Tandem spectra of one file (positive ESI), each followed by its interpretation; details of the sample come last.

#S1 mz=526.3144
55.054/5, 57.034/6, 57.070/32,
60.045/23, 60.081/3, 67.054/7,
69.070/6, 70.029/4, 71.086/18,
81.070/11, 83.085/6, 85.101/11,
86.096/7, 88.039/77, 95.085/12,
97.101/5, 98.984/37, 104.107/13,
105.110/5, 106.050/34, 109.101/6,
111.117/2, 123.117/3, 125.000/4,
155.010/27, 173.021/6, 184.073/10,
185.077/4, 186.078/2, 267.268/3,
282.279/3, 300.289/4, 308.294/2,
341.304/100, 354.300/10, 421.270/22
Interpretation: [M+H]+ of LPS 18:0, C24H48NO9P. Eluted at 214 s.
Peaks:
  55.054 C4H7+
  57.034 C3H5O+
  57.070 C4H9+
  60.045 C2H6NO+
  67.054 C5H7+
  69.070 C5H9+
  71.086 C5H11+
  81.070 C6H9+
  83.085 C6H11+
  85.101 C6H13+
  86.096 C5H12N+
  88.039 C3H6NO2+
  95.085 C7H11+
  97.101 C7H13+
  98.984 H4O4P+
  104.107 C5H14NO+
  106.050 C3H8NO3+
  109.101 C8H13+
  155.010 C3H8O5P+
  173.021 C3H10O6P+
  184.073 C5H15NO4P+
  341.304 C21H41O3+ loss of C3H8NO6P
  354.300 C21H40NO3+ loss of C3H9O6P
  421.270 C21H42O6P+ loss of C3H7NO3

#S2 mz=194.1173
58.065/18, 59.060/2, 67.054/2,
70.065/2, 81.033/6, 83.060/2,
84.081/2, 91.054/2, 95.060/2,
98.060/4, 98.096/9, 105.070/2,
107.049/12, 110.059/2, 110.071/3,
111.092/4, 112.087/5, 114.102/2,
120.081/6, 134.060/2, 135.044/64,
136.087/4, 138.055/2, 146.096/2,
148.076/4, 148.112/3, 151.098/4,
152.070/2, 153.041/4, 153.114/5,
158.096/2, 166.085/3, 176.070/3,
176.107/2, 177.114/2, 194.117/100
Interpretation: Ion formula C11H16NO2+; adduct and structure open. Eluted at 216 s.
Peaks:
  58.065 C3H8N+ loss of C8H8O2
  81.033 C5H5O+ loss of C6H11NO
  98.060 C5H8NO+ loss of C6H8O
  98.096 C6H12N+ loss of C5H4O2
  107.049 C7H7O+ loss of C4H9NO
  120.081 C8H10N+ loss of C3H6O2
  135.044 C8H7O2+ loss of C3H9N
  148.076 C9H10NO+ loss of C2H6O
  148.112 C10H14N+ loss of CH2O2
  166.085 C9H12NO2+ loss of C2H4
  194.117 precursor

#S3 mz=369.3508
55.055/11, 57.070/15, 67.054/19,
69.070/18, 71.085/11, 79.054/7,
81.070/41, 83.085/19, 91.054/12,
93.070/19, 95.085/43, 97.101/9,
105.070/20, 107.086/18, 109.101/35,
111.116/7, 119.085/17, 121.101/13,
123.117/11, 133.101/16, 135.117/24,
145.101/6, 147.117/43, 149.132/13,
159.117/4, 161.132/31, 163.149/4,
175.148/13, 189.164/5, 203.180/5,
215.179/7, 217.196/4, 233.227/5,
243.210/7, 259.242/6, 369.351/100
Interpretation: Ion formula C27H45+; adduct and structure open. Likely class: Steroids and steroid derivatives. Eluted at 217 s.
Peaks:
  55.055 C4H7+
  57.070 C4H9+
  67.054 C5H7+
  69.070 C5H9+
  71.085 C5H11+
  79.054 C6H7+
  81.070 C6H9+
  83.085 C6H11+
  91.054 C7H7+
  93.070 C7H9+
  95.085 C7H11+
  97.101 C7H13+
  105.070 C8H9+
  107.086 C8H11+
  109.101 C8H13+
  111.116 C8H15+
  119.085 C9H11+
  121.101 C9H13+
  123.117 C9H15+
  133.101 C10H13+
  135.117 C10H15+
  145.101 C11H13+
  147.117 C11H15+
  149.132 C11H17+
  159.117 C12H15+
  161.132 C12H17+
  163.149 C12H19+
  175.148 C13H19+ loss of C14H26
  189.164 C14H21+ loss of C13H24
  203.180 C15H23+ loss of C12H22
  215.179 C16H23+ loss of C11H22
  217.196 C16H25+ loss of C11H20
  243.210 C18H27+ loss of C9H18
  259.242 C19H31+ loss of C8H14
  369.351 precursor

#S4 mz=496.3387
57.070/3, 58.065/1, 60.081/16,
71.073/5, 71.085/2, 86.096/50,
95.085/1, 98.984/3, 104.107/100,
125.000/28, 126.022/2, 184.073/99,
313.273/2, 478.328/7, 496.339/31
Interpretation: lysophosphatidylcholine; LPC 16:0; C24H50NO7P; [M+H]+. Branching and the place of the chain on the backbone are not determined. Eluted at 217 s.
Peaks:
  60.081 C3H10N+
  86.096 C5H12N+
  104.107 C5H14NO+
  125.000 C2H6O4P+
  184.073 C5H15NO4P+
  478.328 C24H49NO6P+ loss of H2O
  496.339 precursor

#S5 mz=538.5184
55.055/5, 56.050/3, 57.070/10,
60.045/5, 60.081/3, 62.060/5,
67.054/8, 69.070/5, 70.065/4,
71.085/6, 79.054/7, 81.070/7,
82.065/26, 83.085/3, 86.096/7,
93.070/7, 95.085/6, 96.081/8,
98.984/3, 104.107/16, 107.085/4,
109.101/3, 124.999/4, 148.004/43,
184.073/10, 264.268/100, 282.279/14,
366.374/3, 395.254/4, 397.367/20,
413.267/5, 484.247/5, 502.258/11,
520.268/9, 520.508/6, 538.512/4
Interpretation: ceramide; Cer 18:1;O2/16:0; C34H67NO3; [M+H]+. Eluted at 217 s.
Peaks:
  55.055 C4H7+
  57.070 C4H9+
  60.045 C2H6NO+
  62.060 C2H8NO+
  67.054 C5H7+
  69.070 C5H9+
  71.085 C5H11+
  79.054 C6H7+
  81.070 C6H9+
  82.065 C5H8N+
  93.070 C7H9+
  95.085 C7H11+
  96.081 C6H10N+
  264.268 C18H34N+
  282.279 C18H36NO+
  397.367 C25H49O3+ loss of C9H19N
  520.508 C34H66NO2+ loss of H2O
  538.512 precursor

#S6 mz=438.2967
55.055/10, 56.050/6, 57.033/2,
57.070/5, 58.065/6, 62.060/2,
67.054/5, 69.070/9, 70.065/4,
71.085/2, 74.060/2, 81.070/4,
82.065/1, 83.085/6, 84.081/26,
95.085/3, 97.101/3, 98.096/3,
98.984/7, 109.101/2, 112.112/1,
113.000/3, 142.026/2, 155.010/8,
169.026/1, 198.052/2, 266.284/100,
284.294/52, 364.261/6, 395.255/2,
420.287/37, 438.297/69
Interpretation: C21H44NO6P, [M+H]+: LPE O-16:1 or an isomer (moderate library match). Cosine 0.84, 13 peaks. Eluted at 218 s.
Peaks:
  81.070 C6H9+
  83.085 C6H11+
  84.081 C5H10N+
  95.085 C7H11+
  97.101 C7H13+
  98.096 C6H12N+
  98.984 H4O4P+
  142.026 C2H9NO4P+
  155.010 C3H8O5P+
  198.052 C5H13NO5P+
  266.284 C18H36N+ loss of C3H9O6P
  284.294 C18H38NO+ loss of C3H7O5P
  364.261 C18H39NO4P+ loss of C3H6O2
  420.287 C21H43NO5P+ loss of H2O
  438.297 precursor

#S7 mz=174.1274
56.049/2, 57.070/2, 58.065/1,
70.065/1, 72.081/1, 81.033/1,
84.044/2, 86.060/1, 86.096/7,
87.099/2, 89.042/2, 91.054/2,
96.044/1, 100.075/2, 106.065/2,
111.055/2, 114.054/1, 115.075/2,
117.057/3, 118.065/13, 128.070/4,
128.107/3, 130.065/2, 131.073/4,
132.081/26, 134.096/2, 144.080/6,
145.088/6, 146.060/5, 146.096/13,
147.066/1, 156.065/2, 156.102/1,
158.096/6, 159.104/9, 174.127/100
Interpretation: Ion formula C12H16N+; adduct and structure open. Eluted at 218 s.
Structure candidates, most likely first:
  0.48 2,2,4-Trimethyl-1,2-dihydroquinoline, CC1=CC(C)(C)Nc2ccccc21 as [M+H]+
  0.03 CC1(C)CC(C)(O)c2ccccc2N1 as [M+H-H2O]+ (in silico)
  0.49 none of these
Peaks:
  56.049 C3H6N+ loss of C9H10
  57.070 C4H9+ loss of C8H7N
  86.096 C5H12N+ loss of C7H4
  91.054 C7H7+ loss of C5H9N
  106.065 C7H8N+ loss of C5H8
  117.057 C8H7N+•
  118.065 C8H8N+ loss of C4H8
  130.065 C9H8N+ loss of C3H8
  131.073 C9H9N+•
  132.081 C9H10N+ loss of C3H6
  134.096 C9H12N+ loss of C3H4
  144.080 C10H10N+ loss of C2H6
  145.088 C10H11N+•
  146.096 C10H12N+ loss of C2H4
  158.096 C11H12N+ loss of CH4
  159.104 C11H13N+•
  174.127 precursor

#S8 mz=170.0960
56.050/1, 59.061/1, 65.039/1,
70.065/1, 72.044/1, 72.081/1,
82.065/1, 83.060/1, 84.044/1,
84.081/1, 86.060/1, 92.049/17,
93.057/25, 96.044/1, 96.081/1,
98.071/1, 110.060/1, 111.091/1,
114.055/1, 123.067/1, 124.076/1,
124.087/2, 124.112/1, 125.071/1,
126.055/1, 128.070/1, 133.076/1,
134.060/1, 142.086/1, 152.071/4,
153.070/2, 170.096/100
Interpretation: Ion formula C12H12N+; adduct and structure open. Likely class: Benzene and substituted derivatives. Eluted at 218 s.
Peaks:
  65.039 C5H5+ loss of C7H7N
  92.049 C6H6N+ loss of C6H6
  93.057 C6H7N+•
  153.070 C12H9+ loss of NH3
  170.096 precursor

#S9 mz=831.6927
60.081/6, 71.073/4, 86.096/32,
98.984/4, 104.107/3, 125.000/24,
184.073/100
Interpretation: Ion formula C47H96N2O7P+; adduct and structure open. This ion alone may not settle the call. Eluted at 219 s.
Peaks:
  60.081 C3H10N+
  86.096 C5H12N+
  98.984 H4O4P+
  125.000 C2H6O4P+
  184.073 C5H15NO4P+

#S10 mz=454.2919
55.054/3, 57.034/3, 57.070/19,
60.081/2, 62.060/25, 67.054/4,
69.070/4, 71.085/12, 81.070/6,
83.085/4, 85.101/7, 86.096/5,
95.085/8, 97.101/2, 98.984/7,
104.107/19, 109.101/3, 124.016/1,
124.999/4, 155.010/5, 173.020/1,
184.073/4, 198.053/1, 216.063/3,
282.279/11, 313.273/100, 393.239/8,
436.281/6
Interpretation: Fragments are those of a lysophosphatidylethanolamine. Mass fits LPE 16:0, C21H44NO7P, as [M+H]+. Eluted at 219 s.
Peaks:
  57.070 C4H9+
  62.060 C2H8NO+
  71.085 C5H11+
  81.070 C6H9+
  83.085 C6H11+
  85.101 C6H13+
  95.085 C7H11+
  98.984 H4O4P+
  155.010 C3H8O5P+
  282.279 C18H36NO+ loss of C3H9O6P
  313.273 C19H37O3+ loss of C2H8NO4P
  393.239 C19H38O6P+ loss of C2H7NO
  436.281 C21H43NO6P+ loss of H2O

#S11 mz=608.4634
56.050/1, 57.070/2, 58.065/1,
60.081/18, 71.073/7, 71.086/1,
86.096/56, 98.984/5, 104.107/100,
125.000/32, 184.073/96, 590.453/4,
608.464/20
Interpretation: lysophosphatidylcholine; LPC 24:0; C32H66NO7P; [M+H]+. Eluted at 220 s.
Peaks:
  60.081 C3H10N+
  86.096 C5H12N+
  98.984 H4O4P+
  104.107 C5H14NO+
  125.000 C2H6O4P+
  184.073 C5H15NO4P+
  590.453 C32H65NO6P+ loss of H2O
  608.464 precursor

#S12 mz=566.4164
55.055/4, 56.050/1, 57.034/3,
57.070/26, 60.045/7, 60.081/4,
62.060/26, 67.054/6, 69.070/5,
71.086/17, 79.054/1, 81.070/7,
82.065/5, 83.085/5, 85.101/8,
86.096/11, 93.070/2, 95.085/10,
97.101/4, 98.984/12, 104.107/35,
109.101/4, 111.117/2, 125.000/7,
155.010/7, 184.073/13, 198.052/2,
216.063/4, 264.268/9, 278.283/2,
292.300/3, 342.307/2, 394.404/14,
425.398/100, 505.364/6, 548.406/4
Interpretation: Ion formula C29H61NO7P+; adduct and structure open. Likely class: Glycerophospholipids. Eluted at 220 s.
Peaks:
  55.055 C4H7+
  57.070 C4H9+
  60.045 C2H6NO+
  60.081 C3H10N+
  62.060 C2H8NO+
  67.054 C5H7+
  69.070 C5H9+
  71.086 C5H11+
  81.070 C6H9+
  82.065 C5H8N+
  83.085 C6H11+
  85.101 C6H13+
  86.096 C5H12N+
  95.085 C7H11+
  97.101 C7H13+
  98.984 H4O4P+
  104.107 C5H14NO+
  109.101 C8H13+
  125.000 C2H6O4P+
  155.010 C3H8O5P+
  184.073 C5H15NO4P+
  264.268 C18H34N+
  394.404 C26H52NO+ loss of C3H9O6P
  425.398 C27H53O3+ loss of C2H8NO4P
  505.364 C27H54O6P+ loss of C2H7NO

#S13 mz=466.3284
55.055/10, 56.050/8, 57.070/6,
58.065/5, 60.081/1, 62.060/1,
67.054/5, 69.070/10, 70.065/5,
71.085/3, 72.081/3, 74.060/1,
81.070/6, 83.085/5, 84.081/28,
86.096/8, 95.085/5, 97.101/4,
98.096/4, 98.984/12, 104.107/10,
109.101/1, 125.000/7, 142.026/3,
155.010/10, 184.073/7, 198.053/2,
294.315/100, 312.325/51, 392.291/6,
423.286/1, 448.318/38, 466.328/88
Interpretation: Likely formula C23H48NO6P ([M+H]+, ion C23H49NO6P+). Likely class: Glycerophospholipids. Eluted at 221 s.
Peaks:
  55.055 C4H7+
  56.050 C3H6N+
  57.070 C4H9+
  58.065 C3H8N+
  67.054 C5H7+
  69.070 C5H9+
  70.065 C4H8N+
  81.070 C6H9+
  83.085 C6H11+
  84.081 C5H10N+
  86.096 C5H12N+
  95.085 C7H11+
  98.096 C6H12N+
  98.984 H4O4P+
  104.107 C5H14NO+
  125.000 C2H6O4P+
  155.010 C3H8O5P+
  184.073 C5H15NO4P+
  294.315 C20H40N+ loss of C3H9O6P
  312.325 C20H42NO+ loss of C3H7O5P
  392.291 C20H43NO4P+ loss of C3H6O2
  448.318 C23H47NO5P+ loss of H2O
  466.328 precursor

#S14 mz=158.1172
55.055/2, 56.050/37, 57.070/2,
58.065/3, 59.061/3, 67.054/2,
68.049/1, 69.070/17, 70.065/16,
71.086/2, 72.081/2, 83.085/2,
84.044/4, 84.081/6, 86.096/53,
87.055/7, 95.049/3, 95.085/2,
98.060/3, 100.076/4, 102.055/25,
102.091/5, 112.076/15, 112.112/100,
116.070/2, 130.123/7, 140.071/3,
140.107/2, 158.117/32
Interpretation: Likely formula C8H15NO2 ([M+H]+, ion C8H16NO2+). Likely class: Carboxylic acids and derivatives. Eluted at 222 s.
Structure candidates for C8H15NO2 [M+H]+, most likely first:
  0.13 2-(ethenylamino)-4-methylpentanoic acid, C=CNC(CC(C)C)C(=O)O
  0.04 2-methyl-4-(2-methylpropyl)-1,3-oxazolidin-5-one, CC(C)CC1NC(C)OC1=O
  0.83 none of these
Peaks:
  56.050 C3H6N+ loss of C5H10O2
  69.070 C5H9+ loss of C3H7NO2
  70.065 C4H8N+ loss of C4H8O2
  84.081 C5H10N+ loss of C3H6O2
  86.096 C5H12N+ loss of C3H4O2
  100.076 C5H10NO+ loss of C3H6O
  102.055 C4H8NO2+ loss of C4H8
  102.091 C5H12NO+ loss of C3H4O
  112.076 C6H10NO+ loss of C2H6O
  112.112 C7H14N+ loss of CH2O2
  130.123 C7H16NO+ loss of CO
  158.117 precursor

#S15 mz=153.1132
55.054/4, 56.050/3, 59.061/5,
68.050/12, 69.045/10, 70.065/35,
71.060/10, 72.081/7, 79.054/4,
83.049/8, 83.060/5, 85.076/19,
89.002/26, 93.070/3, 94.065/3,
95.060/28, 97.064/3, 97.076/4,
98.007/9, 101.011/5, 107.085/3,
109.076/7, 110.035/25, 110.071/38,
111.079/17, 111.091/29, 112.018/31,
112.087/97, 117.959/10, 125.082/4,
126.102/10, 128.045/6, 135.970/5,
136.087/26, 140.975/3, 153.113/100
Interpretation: Ion formula C7H13N4+; adduct and structure open. Eluted at 223 s.
Peaks:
  55.054 C4H7+ loss of C3H6N4
  59.061 C2H7N2+ loss of C5H6N2
  68.050 C4H6N+ loss of C3H7N3
  69.045 C3H5N2+ loss of C4H8N2
  70.065 C4H8N+ loss of C3H5N3
  71.060 C3H7N2+ loss of C4H6N2
  72.081 C4H10N+ loss of C3H3N3
  83.060 C4H7N2+ loss of C3H6N2
  85.076 C4H9N2+ loss of C3H4N2
  95.060 C5H7N2+ loss of C2H6N2
  109.076 C6H9N2+ loss of CH4N2
  110.071 C5H8N3+ loss of C2H5N
  111.091 C6H11N2+ loss of CH2N2
  112.087 C5H10N3+ loss of C2H3N
  126.102 C6H12N3+ loss of HCN
  136.087 C7H10N3+ loss of NH3
  153.113 precursor

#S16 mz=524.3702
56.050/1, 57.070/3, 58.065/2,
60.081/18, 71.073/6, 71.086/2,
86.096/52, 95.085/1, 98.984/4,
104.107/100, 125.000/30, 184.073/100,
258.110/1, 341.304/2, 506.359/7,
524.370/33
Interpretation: LPC 18:0, C26H54NO7P, [M+H]+; lysophosphatidylcholine by its class-specific fragments. Branching and the place of the chain on the backbone are not determined. Eluted at 223 s.
Peaks:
  60.081 C3H10N+
  86.096 C5H12N+
  98.984 H4O4P+
  104.107 C5H14NO+
  125.000 C2H6O4P+
  184.073 C5H15NO4P+
  506.359 C26H53NO6P+ loss of H2O
  524.370 precursor

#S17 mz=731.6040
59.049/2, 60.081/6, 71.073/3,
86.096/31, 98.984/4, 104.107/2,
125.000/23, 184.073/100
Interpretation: sphingomyelin; SM 36:1;O2; C41H83N2O6P; [M+H]+. Eluted at 223 s.
Peaks:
  60.081 C3H10N+
  86.096 C5H12N+
  98.984 H4O4P+
  125.000 C2H6O4P+
  184.073 C5H15NO4P+

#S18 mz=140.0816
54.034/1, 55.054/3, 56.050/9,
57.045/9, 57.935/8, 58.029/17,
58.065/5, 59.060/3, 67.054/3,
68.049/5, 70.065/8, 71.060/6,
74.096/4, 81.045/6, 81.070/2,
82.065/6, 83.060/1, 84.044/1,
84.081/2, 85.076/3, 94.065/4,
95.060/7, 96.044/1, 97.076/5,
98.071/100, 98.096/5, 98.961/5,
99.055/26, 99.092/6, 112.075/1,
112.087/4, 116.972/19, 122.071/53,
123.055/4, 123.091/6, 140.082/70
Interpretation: Likely formula C6H9N3O ([M+H]+, ion C6H10N3O+). Eluted at 224 s.
Peaks:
  56.050 C3H6N+ loss of C3H4N2O
  57.045 C2H5N2+ loss of C4H5NO
  58.029 C2H4NO+ loss of C4H6N2
  58.065 C3H8N+ loss of C3H2N2O
  68.049 C4H6N+ loss of C2H4N2O
  70.065 C4H8N+ loss of C2H2N2O
  71.060 C3H7N2+ loss of C3H3NO
  81.045 C4H5N2+ loss of C2H5NO
  82.065 C5H8N+ loss of CH2N2O
  95.060 C5H7N2+ loss of CH3NO
  97.076 C5H9N2+ loss of HNCO
  98.071 C4H8N3+ loss of C2H2O
  99.055 C4H7N2O+ loss of C2H3N
  122.071 C6H8N3+ loss of H2O
  123.055 C6H7N2O+ loss of NH3
  140.082 precursor

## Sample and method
Sample origin: Mus musculus
MS platform: Q Exactive
Method: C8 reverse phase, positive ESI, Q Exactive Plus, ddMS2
Material: stomach tissue
Time: 12 days
Health: uninfected
Stomach position: middle
Dataset: Mice GIMap Stomach Positive
